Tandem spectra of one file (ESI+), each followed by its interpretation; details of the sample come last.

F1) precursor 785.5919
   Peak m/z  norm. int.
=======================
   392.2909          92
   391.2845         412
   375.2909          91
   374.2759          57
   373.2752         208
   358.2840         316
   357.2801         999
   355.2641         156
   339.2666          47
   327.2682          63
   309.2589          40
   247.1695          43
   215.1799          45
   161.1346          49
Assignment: Ion formula C48H81O8+; adduct and structure open. Class: Steroids and steroid derivatives. RT 291 s.
Structure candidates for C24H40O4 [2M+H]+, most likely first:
  Deoxycholic acid, CC(CCC(=O)O)C1CCC2C3CCC4CC(O)CCC4(C)C3CC(O)C12C 30%
  ChenoDeoxyCholic acid, CC(CCC(=O)O)C1CCC2C3C(O)CC4CC(O)CCC4(C)C3CCC12C 13%
  Hyodeoxycholic acid, CC(CCC(=O)O)C1CCC2C3CC(O)C4CC(O)CCC4(C)C3CCC12C 5%
  CC(CCC(=O)O)C1CCC2C3CCC4CC(O)CCC4(C)C3C(O)CC12C 4%
  1beta,3alpha-Dihydroxy-5beta-cholan-24-oic Acid, CC(CCC(=O)O)C1CCC2C3CCC4CC(O)CC(O)C4(C)C3CCC12C 3%
  none of these 45%
Peak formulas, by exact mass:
  m/z 391.2845 C24H39O4+
  m/z 375.2909 C24H39O3+
  m/z 373.2752 C24H37O3+
  m/z 357.2801 C24H37O2+
  m/z 355.2641 C24H35O2+
  m/z 327.2682 C23H35O+
  m/z 309.2589 C23H33+
  m/z 247.1695 C16H23O2+
  m/z 215.1799 C16H23+

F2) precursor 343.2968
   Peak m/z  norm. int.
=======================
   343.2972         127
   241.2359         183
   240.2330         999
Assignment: Ion formula C19H39N2O3+; adduct and structure open. Class: Carboxylic acids and derivatives. RT 280 s.
Peak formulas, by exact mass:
  m/z 343.2972 precursor
  m/z 240.2330 C15H30NO+

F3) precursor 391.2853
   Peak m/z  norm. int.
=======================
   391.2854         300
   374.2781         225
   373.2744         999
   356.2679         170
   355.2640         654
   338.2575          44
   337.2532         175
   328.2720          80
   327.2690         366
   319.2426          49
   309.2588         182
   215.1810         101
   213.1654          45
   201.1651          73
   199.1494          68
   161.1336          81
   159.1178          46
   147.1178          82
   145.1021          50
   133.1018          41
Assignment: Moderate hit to 12-Ketolithocholic acid, CC(CCC(=O)O)C1CCC2C3CCC4CC(O)CCC4(C)C3CC(=O)C12C; C24H38O4 as [M+H]+. The formula is firmer than the structure. (Lipids and lipid-like molecules / Steroids and steroid derivatives) May be an in-source fragment of F1. RT 292 s.
Peak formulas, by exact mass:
  m/z 391.2854 precursor
  m/z 373.2744 C24H37O3+
  m/z 355.2640 C24H35O2+
  m/z 337.2532 C24H33O+
  m/z 327.2690 C23H35O+
  m/z 319.2426 C24H31+
  m/z 309.2588 C23H33+
  m/z 215.1810 C16H23+
  m/z 213.1654 C16H21+
  m/z 201.1651 C15H21+
  m/z 199.1494 C15H19+
  m/z 161.1336 C12H17+
  m/z 159.1178 C12H15+
  m/z 147.1178 C11H15+
  m/z 145.1021 C11H13+
  m/z 133.1018 C10H13+

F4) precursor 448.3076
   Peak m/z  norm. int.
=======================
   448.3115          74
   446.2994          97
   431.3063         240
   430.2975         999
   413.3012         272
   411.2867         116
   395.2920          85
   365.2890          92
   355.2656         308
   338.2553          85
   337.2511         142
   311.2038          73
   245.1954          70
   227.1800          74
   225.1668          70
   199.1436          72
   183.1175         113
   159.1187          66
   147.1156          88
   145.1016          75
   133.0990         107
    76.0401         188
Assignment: Ion formula C26H42NO5+; adduct and structure open. Class: Steroids and steroid derivatives. RT 277 s.
Peak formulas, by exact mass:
  m/z 448.3115 precursor
  m/z 431.3063 C26H41NO4+•
  m/z 430.2975 C26H40NO4+
  m/z 355.2656 C24H35O2+
  m/z 227.1800 C17H23+
  m/z 183.1175 C14H15+
  m/z 145.1016 C11H13+
  m/z 76.0401 C2H6NO2+

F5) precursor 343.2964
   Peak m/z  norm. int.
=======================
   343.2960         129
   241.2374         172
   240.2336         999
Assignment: Ion formula C19H39N2O3+; adduct and structure open. Class: Carboxylic acids and derivatives. RT 281 s.
Peak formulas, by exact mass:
  m/z 343.2960 precursor
  m/z 240.2336 C15H30NO+

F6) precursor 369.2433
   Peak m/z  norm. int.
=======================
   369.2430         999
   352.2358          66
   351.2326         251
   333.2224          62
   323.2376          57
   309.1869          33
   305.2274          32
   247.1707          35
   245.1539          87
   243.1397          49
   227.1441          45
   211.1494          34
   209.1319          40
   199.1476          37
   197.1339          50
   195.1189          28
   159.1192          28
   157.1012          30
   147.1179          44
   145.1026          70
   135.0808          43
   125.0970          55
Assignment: Level 3: related to the [M+H-2H2O]+ ion of 3-alpha-7-beta-12-keto, CC(CCC(=O)O)C1CCC2C3C(O)CC4CC(O)CCC4(C)C3CC(=O)C12C, with -H2 (-2.0157 Da). That gives C24H33O3+. The link is tentative. RT 253 s.
Peak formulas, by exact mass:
  m/z 369.2430 precursor
  m/z 351.2326 C24H31O2+
  m/z 333.2224 C24H29O+
  m/z 323.2376 C23H31O+
  m/z 305.2274 C23H29+
  m/z 245.1539 C16H21O2+
  m/z 243.1397 C16H19O2+
  m/z 227.1441 C16H19O+
  m/z 211.1494 C16H19+
  m/z 197.1339 C15H17+
  m/z 195.1189 C15H15+
  m/z 157.1012 C12H13+
  m/z 147.1179 C11H15+
  m/z 145.1026 C11H13+

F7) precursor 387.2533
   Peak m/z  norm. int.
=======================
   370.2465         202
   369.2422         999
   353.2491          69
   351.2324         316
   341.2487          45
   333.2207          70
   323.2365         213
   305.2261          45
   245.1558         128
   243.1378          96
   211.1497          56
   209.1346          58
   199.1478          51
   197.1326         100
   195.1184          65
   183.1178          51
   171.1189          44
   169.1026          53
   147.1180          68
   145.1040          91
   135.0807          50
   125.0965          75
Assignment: Ion formula C24H35O4+; adduct and structure open. Class: Steroids and steroid derivatives. May be an in-source fragment. RT 254 s.
Peak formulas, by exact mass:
  m/z 369.2422 C24H33O3+
  m/z 351.2324 C24H31O2+
  m/z 341.2487 C23H33O2+
  m/z 305.2261 C23H29+
  m/z 245.1558 C16H21O2+
  m/z 243.1378 C16H19O2+
  m/z 211.1497 C16H19+
  m/z 209.1346 C16H17+
  m/z 197.1326 C15H17+
  m/z 195.1184 C15H15+
  m/z 183.1178 C14H15+
  m/z 169.1026 C13H13+
  m/z 147.1180 C11H15+
  m/z 135.0807 C9H11O+
  m/z 125.0965 C8H13O+

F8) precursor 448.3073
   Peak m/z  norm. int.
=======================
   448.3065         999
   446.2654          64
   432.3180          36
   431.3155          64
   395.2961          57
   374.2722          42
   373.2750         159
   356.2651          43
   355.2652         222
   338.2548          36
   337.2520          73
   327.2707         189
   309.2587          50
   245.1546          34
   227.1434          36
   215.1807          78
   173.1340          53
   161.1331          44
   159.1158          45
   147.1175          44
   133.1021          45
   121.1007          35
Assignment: Ion formula C26H42NO5+; adduct and structure open. Class: Steroids and steroid derivatives. RT 258 s.
Peak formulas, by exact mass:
  m/z 448.3065 precursor
  m/z 374.2722 C23H36NO3+
  m/z 373.2750 C24H37O3+
  m/z 355.2652 C24H35O2+
  m/z 327.2707 C23H35O+
  m/z 309.2587 C23H33+
  m/z 245.1546 C16H21O2+
  m/z 227.1434 C16H19O+
  m/z 215.1807 C16H23+
  m/z 173.1340 C13H17+
  m/z 161.1331 C12H17+
  m/z 147.1175 C11H15+
  m/z 133.1021 C10H13+

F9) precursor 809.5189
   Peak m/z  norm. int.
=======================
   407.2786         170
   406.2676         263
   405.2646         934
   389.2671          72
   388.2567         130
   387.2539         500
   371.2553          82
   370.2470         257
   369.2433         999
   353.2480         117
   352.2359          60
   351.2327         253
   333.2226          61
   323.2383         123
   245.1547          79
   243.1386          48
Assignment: Ion formula C48H73O10+; adduct and structure open. Class: Steroids and steroid derivatives. RT 254 s.
Peak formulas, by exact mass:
  m/z 405.2646 C24H37O5+
  m/z 387.2539 C24H35O4+
  m/z 369.2433 C24H33O3+
  m/z 353.2480 C24H33O2+
  m/z 351.2327 C24H31O2+
  m/z 333.2226 C24H29O+
  m/z 323.2383 C23H31O+
  m/z 245.1547 C16H21O2+
  m/z 243.1386 C16H19O2+

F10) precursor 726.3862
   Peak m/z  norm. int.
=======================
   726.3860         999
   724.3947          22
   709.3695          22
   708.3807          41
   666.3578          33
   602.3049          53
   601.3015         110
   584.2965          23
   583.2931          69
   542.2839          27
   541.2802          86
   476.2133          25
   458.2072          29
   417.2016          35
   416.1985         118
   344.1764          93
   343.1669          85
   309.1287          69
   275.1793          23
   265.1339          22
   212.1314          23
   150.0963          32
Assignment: Unassigned. RT 277 s.

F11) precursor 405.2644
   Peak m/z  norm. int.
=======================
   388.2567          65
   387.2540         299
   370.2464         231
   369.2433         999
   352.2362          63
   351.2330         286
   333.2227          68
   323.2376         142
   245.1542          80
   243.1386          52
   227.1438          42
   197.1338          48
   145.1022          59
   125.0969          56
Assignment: Tentative: 3a-7,12-diketo-cholanic-acid (C24H36O5, [M+H]+), CC(CCC(=O)O)C1CCC2C3C(=O)CC4CC(O)CCC4(C)C3CC(=O)C12C, or a close isomer. Compound class: Steroids and steroid derivatives. RT 253 s.
Peak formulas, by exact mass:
  m/z 387.2540 C24H35O4+
  m/z 369.2433 C24H33O3+
  m/z 351.2330 C24H31O2+
  m/z 333.2227 C24H29O+
  m/z 323.2376 C23H31O+
  m/z 243.1386 C16H19O2+
  m/z 197.1338 C15H17+

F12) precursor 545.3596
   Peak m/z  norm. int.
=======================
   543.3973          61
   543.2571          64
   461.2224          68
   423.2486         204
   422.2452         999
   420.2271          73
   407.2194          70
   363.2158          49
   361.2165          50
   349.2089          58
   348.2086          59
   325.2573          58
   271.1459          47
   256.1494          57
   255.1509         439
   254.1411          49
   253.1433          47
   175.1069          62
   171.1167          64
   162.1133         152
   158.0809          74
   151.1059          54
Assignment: No confident match or formula. RT 284 s.

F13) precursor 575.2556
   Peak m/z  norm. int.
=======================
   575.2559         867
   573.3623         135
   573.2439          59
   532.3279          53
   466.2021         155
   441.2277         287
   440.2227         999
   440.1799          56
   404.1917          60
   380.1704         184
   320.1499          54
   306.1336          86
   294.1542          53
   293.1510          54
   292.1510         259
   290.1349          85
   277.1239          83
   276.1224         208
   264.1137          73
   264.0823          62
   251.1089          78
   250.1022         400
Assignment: para-Hydroxyatorvastatin, CC(C)c1c(C(=O)Nc2ccc(O)cc2)c(-c2ccccc2)c(-c2ccc(F)cc2)n1CCC(O)CC(O)CC(=O)O or a close isomer (C33H35FN2O6, [M+H]+). Class: Pyrroles. RT 269 s.
Structure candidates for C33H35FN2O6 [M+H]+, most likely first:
  para-Hydroxyatorvastatin, CC(C)c1c(C(=O)Nc2ccc(O)cc2)c(-c2ccccc2)c(-c2ccc(F)cc2)n1CCC(O)CC(O)CC(=O)O 46%
  ortho-Hydroxyatorvastatin, CC(C)c1c(C(=O)Nc2ccccc2O)c(-c2ccccc2)c(-c2ccc(F)cc2)n1CCC(O)CC(O)CC(=O)O 12%
  none of these 42%
Peak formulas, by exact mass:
  m/z 575.2559 precursor
  m/z 380.1704 C26H21FN2+•
  m/z 320.1499 C17H22NO5+
  m/z 306.1336 C16H20NO5+
  m/z 292.1510 C20H19FN+
  m/z 290.1349 C20H17FN+
  m/z 250.1022 C14H15FO3+•

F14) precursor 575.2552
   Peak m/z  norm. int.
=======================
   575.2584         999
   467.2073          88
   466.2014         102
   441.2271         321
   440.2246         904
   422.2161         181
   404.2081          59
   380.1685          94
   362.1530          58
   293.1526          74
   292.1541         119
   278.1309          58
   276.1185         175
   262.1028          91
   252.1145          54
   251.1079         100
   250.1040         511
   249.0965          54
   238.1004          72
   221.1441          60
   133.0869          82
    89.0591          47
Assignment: para-Hydroxyatorvastatin, CC(C)c1c(C(=O)Nc2ccc(O)cc2)c(-c2ccccc2)c(-c2ccc(F)cc2)n1CCC(O)CC(O)CC(=O)O or a close isomer (C33H35FN2O6, [M+H]+). Class: Pyrroles. RT 267 s.
Structure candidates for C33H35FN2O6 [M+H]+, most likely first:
  para-Hydroxyatorvastatin, CC(C)c1c(C(=O)Nc2ccc(O)cc2)c(-c2ccccc2)c(-c2ccc(F)cc2)n1CCC(O)CC(O)CC(=O)O 48%
  ortho-Hydroxyatorvastatin, CC(C)c1c(C(=O)Nc2ccccc2O)c(-c2ccccc2)c(-c2ccc(F)cc2)n1CCC(O)CC(O)CC(=O)O 12%
  none of these 40%
Peak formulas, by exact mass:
  m/z 575.2584 precursor
  m/z 466.2014 C30H28NO4+
  m/z 404.2081 C22H30NO6+
  m/z 292.1541 C16H22NO4+
  m/z 276.1185 C19H15FN+
  m/z 262.1028 C18H13FN+
  m/z 250.1040 C17H13FN+

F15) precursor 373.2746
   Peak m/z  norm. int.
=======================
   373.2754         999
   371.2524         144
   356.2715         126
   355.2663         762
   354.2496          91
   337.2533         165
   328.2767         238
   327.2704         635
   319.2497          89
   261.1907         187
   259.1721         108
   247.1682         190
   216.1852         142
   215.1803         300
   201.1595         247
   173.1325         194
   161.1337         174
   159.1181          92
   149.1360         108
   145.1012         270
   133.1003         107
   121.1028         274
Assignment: Ion formula C24H37O3+; adduct and structure open. May be an in-source fragment. RT 288 s.
Peak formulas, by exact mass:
  m/z 373.2754 precursor
  m/z 355.2663 C24H35O2+
  m/z 337.2533 C24H33O+
  m/z 327.2704 C23H35O+
  m/z 259.1721 C17H23O2+
  m/z 215.1803 C16H23+
  m/z 173.1325 C13H17+
  m/z 161.1337 C12H17+
  m/z 159.1181 C12H15+
  m/z 145.1012 C11H13+

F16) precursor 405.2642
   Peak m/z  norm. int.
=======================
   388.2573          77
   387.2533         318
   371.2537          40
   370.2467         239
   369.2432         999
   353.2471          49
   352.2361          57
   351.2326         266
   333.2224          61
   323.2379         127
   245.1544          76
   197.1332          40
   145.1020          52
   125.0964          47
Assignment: C24H36O5, [M+H]+: 3a-7,12-diketo-cholanic-acid or an isomer (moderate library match). CC(CCC(=O)O)C1CCC2C3C(=O)CC4CC(O)CCC4(C)C3CC(=O)C12C Alternative with the same formula: CC(CCC(=O)O)C1CCC2C3C(=O)C(=O)C4CC(O)CCC4(C)C3CCC12C. Class: Steroids and steroid derivatives. RT 253 s.
Peak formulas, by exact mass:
  m/z 387.2533 C24H35O4+
  m/z 369.2432 C24H33O3+
  m/z 351.2326 C24H31O2+
  m/z 333.2224 C24H29O+
  m/z 323.2379 C23H31O+
  m/z 197.1332 C15H17+

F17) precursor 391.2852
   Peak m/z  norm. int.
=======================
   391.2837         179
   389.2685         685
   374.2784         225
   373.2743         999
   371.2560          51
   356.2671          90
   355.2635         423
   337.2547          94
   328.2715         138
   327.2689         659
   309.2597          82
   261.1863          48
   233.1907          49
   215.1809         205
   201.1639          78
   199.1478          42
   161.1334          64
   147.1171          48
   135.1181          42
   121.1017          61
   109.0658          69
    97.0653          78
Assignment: Ion formula C24H39O4+; adduct and structure open. Class: Steroids and steroid derivatives. May be an in-source fragment. RT 287 s.
Peak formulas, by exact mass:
  m/z 391.2837 precursor
  m/z 373.2743 C24H37O3+
  m/z 355.2635 C24H35O2+
  m/z 337.2547 C24H33O+
  m/z 327.2689 C23H35O+
  m/z 309.2597 C23H33+
  m/z 261.1863 C17H25O2+
  m/z 233.1907 C16H25O+
  m/z 215.1809 C16H23+
  m/z 201.1639 C15H21+
  m/z 161.1334 C12H17+
  m/z 147.1171 C11H15+
  m/z 135.1181 C10H15+
  m/z 121.1017 C9H13+
  m/z 109.0658 C7H9O+
  m/z 97.0653 C6H9O+

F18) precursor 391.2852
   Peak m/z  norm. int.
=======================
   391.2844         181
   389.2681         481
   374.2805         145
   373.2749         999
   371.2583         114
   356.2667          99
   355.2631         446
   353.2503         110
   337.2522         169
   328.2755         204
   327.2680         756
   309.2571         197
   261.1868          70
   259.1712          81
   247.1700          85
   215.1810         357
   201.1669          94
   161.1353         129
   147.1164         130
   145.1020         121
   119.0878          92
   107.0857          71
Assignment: Ion formula C24H39O4+; adduct and structure open. Class: Steroids and steroid derivatives. May be an in-source fragment. RT 289 s.
Peak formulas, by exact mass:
  m/z 391.2844 precursor
  m/z 373.2749 C24H37O3+
  m/z 355.2631 C24H35O2+
  m/z 337.2522 C24H33O+
  m/z 327.2680 C23H35O+
  m/z 261.1868 C17H25O2+
  m/z 259.1712 C17H23O2+
  m/z 247.1700 C16H23O2+
  m/z 215.1810 C16H23+
  m/z 145.1020 C11H13+
  m/z 107.0857 C8H11+

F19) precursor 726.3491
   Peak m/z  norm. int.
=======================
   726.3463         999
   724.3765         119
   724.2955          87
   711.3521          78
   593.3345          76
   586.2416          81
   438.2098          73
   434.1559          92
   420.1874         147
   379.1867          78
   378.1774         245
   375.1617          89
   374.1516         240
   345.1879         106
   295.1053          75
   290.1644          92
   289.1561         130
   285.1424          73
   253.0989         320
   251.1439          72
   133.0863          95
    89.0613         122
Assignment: No confident match or formula. RT 260 s.

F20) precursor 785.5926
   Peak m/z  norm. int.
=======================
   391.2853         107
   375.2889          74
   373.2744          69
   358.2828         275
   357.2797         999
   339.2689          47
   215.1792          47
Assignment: Ion formula C48H81O8+; adduct and structure open. Class: Steroids and steroid derivatives. RT 289 s.
Structure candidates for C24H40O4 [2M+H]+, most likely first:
  ChenoDeoxyCholic acid, CC(CCC(=O)O)C1CCC2C3C(O)CC4CC(O)CCC4(C)C3CCC12C 30%
  Hyodeoxycholic acid, CC(CCC(=O)O)C1CCC2C3CC(O)C4CC(O)CCC4(C)C3CCC12C 6%
  none of these 64%
Peak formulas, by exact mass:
  m/z 391.2853 C24H39O4+
  m/z 375.2889 C24H39O3+
  m/z 373.2744 C24H37O3+
  m/z 357.2797 C24H37O2+
  m/z 339.2689 C24H35O+
  m/z 215.1792 C16H23+

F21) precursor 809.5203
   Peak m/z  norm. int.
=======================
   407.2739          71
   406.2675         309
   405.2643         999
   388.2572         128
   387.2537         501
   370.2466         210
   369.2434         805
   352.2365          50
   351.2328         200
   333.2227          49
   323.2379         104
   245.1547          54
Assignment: Ion formula C48H73O10+; adduct and structure open. Class: Steroids and steroid derivatives. RT 253 s.
Peak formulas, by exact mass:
  m/z 407.2739 C31H35+
  m/z 405.2643 C24H37O5+
  m/z 387.2537 C24H35O4+
  m/z 369.2434 C24H33O3+
  m/z 351.2328 C24H31O2+
  m/z 333.2227 C24H29O+
  m/z 323.2379 C23H31O+
  m/z 245.1547 C16H21O2+

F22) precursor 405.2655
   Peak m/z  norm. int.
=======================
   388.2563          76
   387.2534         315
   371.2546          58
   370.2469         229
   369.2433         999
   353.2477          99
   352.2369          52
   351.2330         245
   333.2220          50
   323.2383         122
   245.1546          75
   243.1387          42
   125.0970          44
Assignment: Tentative: 3a-7,12-diketo-cholanic-acid (C24H36O5, [M+H]+), CC(CCC(=O)O)C1CCC2C3C(=O)CC4CC(O)CCC4(C)C3CC(=O)C12C, or a close isomer. Could also be CC(CCC(=O)O)C1CCC2C3C(=O)C(=O)C4CC(O)CCC4(C)C3CCC12C. Class: Lipids and lipid-like molecules / Steroids and steroid derivatives. RT 254 s.
Peak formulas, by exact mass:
  m/z 387.2534 C24H35O4+
  m/z 369.2433 C24H33O3+
  m/z 351.2330 C24H31O2+
  m/z 333.2220 C24H29O+
  m/z 323.2383 C23H31O+
  m/z 243.1387 C16H19O2+

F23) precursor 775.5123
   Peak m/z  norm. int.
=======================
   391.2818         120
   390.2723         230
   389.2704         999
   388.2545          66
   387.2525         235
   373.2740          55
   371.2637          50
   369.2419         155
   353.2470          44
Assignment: No confident match or formula. RT 286 s.

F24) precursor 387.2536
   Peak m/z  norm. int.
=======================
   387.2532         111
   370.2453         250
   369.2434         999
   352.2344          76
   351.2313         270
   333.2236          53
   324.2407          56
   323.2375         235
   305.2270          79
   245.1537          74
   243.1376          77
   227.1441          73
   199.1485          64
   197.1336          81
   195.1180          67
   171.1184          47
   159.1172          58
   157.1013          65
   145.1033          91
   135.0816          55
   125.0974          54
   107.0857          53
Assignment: Ion formula C24H35O4+; adduct and structure open. Class: Steroids and steroid derivatives. May be an in-source fragment. RT 253 s.
Peak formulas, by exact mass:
  m/z 387.2532 precursor
  m/z 369.2434 C24H33O3+
  m/z 333.2236 C24H29O+
  m/z 323.2375 C23H31O+
  m/z 305.2270 C23H29+
  m/z 245.1537 C16H21O2+
  m/z 243.1376 C16H19O2+
  m/z 227.1441 C16H19O+
  m/z 199.1485 C15H19+
  m/z 197.1336 C15H17+
  m/z 195.1180 C15H15+
  m/z 171.1184 C13H15+
  m/z 159.1172 C12H15+
  m/z 157.1013 C12H13+
  m/z 135.0816 C9H11O+
  m/z 125.0974 C8H13O+
  m/z 107.0857 C8H11+

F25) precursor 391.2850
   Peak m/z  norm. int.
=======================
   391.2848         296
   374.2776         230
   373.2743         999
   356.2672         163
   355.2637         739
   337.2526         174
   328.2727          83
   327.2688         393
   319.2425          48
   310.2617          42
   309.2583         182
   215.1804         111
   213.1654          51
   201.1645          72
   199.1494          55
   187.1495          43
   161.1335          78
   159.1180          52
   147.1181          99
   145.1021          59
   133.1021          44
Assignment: C24H38O4, [M+H]+: 12-Ketolithocholic acid or an isomer (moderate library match). CC(CCC(=O)O)C1CCC2C3CCC4CC(O)CCC4(C)C3CC(=O)C12C. (Lipids and lipid-like molecules / Steroids and steroid derivatives). RT 293 s.
Peak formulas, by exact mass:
  m/z 391.2848 precursor
  m/z 373.2743 C24H37O3+
  m/z 355.2637 C24H35O2+
  m/z 337.2526 C24H33O+
  m/z 327.2688 C23H35O+
  m/z 319.2425 C24H31+
  m/z 309.2583 C23H33+
  m/z 215.1804 C16H23+
  m/z 213.1654 C16H21+
  m/z 201.1645 C15H21+
  m/z 199.1494 C15H19+
  m/z 187.1495 C14H19+
  m/z 161.1335 C12H17+
  m/z 159.1180 C12H15+
  m/z 147.1181 C11H15+
  m/z 145.1021 C11H13+
  m/z 133.1021 C10H13+

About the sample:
Species: Homo sapiens
Acquired on: maXis
Study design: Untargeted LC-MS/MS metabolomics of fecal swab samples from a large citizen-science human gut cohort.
Material: feces
Clinical group: unhealthy (not otherwise specified)
Extract: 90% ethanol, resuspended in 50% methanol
Dataset: AmericanGut3K dataset
